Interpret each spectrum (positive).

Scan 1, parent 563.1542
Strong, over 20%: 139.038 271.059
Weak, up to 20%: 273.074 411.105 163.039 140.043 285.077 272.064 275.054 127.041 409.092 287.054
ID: Likely formula C30H26O11 ([M+H]+, ion C30H27O11+). Likely class: Flavonoids. Confidence 0.94. Eluted at 3.8 min.
Candidates, with the chance of each: Gambiriin A1, Oc1cc(O)c(CC(O)C(c2ccc(O)c(O)c2)c2c(O)cc(O)c3c2OC(c2ccc(O)c(O)c2)C(O)C3)c(O)c1 as [M+H-H2O]+ 7%; Oc1cc(O)c2c(c1)OC(C(c1ccc(O)c(O)c1)c1c(O)cc3c(c1O)CC(O)C(c1ccc(O)c(O)c1)O3)C2 as [M+H]+ 5%; Oc1cc(O)c(CC2Oc3c4c(cc(O)c3C2c2ccc(O)c(O)c2)CC(O)C(c2ccc(O)c(O)c2)O4)c(O)c1 as [M+H]+ 3%; Oc1ccc(C2Oc3c(c(O)cc4c3C(c3ccc(O)cc3O)C(O)C(c3ccc(O)cc3O)O4)CC2O)c(O)c1 as [M+H]+ 3%; not listed 82%
Peak formulas, by exact mass: 139.038 C7H7O3+; 163.039 C9H7O3+; 271.059 C15H11O5+; 273.074 C15H13O5+; 275.054 C14H11O6+; 287.054 C15H11O6+; 409.092 C22H17O8+; 411.105 C22H19O8+

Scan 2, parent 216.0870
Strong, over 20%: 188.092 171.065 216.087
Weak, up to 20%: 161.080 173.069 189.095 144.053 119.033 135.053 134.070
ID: Likely formula C10H9N5O ([M+H]+, ion C10H10N5O+). Confidence 0.95. Eluted at 3.3 min.
Candidates for C10H9N5O [M+H]+, with the chance of each: kinetin, c1coc(CNc2[nH]cnc3ncnc2-3)c1 16%; 7-methyl-7,10-dihydropyrimido[2,1-f]purine-8-carbaldehyde, CC1C(C=O)=CNc2c3ncnc-3ncn21 4%; CC1=CC(=O)N(c2ncnc3nc[nH]c23)C1 (in silico) 3%; not listed 77%
Peak formulas, by exact mass: 119.033 C5H3N4+ (C5H7NO lost); 134.070 C7H8N3+ (C3H2N2O lost); 144.053 C8H6N3+ (C2H4N2O lost); 161.080 C8H9N4+ (C2HNO lost); 171.065 C9H7N4+ (CH3NO lost); 188.092 C9H10N5+ (CO lost); 216.087 C10H10N5O+ precursor

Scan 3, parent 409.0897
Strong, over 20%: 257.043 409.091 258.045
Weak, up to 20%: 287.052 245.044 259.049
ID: Likely formula C22H16O8 ([M+H]+, ion C22H17O8+). Likely class: Flavonoids. Confidence 0.98. Eluted at 3.9 min.
Candidates for C22H17O8 [M]+, with the chance of each: Oc1cc(O)c2cc3c4c(c(O)cc3[o+]c2c1)CC(O)C(c1ccc(O)c(O)c1)O4 14%; not listed 86%
Peak formulas, by exact mass: 245.044 C13H9O5+; 257.043 C14H9O5+; 287.052 C15H11O6+; 409.091 C22H17O8+ precursor

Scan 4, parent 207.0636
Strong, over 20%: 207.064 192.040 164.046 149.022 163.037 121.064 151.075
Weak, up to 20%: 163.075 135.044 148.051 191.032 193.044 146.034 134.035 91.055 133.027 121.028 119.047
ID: Citropten, C11H10O4, [M+H]+, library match (level 2). SMILES COc1cc(OC)c2ccc(=O)oc2c1. Eluted at 5.1 min.
Peak formulas, by exact mass: 119.047 C8H7O+ (C3H4O3 lost); 121.028 C7H5O2+ (C4H6O2 lost); 121.064 C8H9O+ (C3H2O3 lost); 133.027 C8H5O2+ (C3H6O2 lost); 135.044 C8H7O2+ (C3H4O2 lost); 149.022 C8H5O3+ (C3H6O lost); 151.075 C9H11O2+ (C2O2 lost); 163.037 C9H7O3+ (C2H4O lost); 163.075 C10H11O2+ (CO2 lost); 191.032 C10H7O4+ (CH4 lost); 207.064 C11H11O4+ precursor

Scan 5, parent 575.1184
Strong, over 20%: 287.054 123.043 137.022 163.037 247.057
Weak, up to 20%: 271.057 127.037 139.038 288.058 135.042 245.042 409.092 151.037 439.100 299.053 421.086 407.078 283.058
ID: Likely formula C30H22O12 ([M+H]+, ion C30H23O12+). Confidence 0.94. Eluted at 3.2 min.
Candidates for C30H22O12 [M+H]+, with the chance of each: O=C1Cc2c(O)cc3c(c2OC1c1ccc(O)c(O)c1)C1c2c(O)cc(O)cc2OC(c2ccc(O)c(O)c2)(O3)C1O (in silico) 13%; O=C1Cc2c(O)cc(O)c(C3C(=O)C(c4ccc(O)c(O)c4)Oc4cc(O)cc(O)c43)c2OC1c1ccc(O)c(O)c1 7%; O=C1C(c2ccc(O)c(O)c2)Oc2cc(O)cc(O)c2C1C1C(=O)C(c2ccc(O)c(O)c2)Oc2cc(O)cc(O)c21 6%; not listed 74%
Peak formulas, by exact mass: 123.043 C7H7O2+; 127.037 C6H7O3+; 135.042 C8H7O2+; 137.022 C7H5O3+; 139.038 C7H7O3+; 151.037 C8H7O3+; 163.037 C9H7O3+; 245.042 C13H9O5+; 247.057 C13H11O5+; 271.057 C15H11O5+; 283.058 C16H11O5+; 287.054 C15H11O6+; 299.053 C16H11O6+; 409.092 C22H17O8+; 421.086 C23H17O8+; 439.100 C23H19O9+

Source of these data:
Source given for the study: food metagenome
Instrument: maXis
Study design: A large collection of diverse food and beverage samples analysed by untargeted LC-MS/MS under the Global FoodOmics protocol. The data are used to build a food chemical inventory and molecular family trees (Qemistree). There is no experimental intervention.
Method: dilution 1x
Material: husk of betel nut
Data set: GFOP - subsets - Qemistree
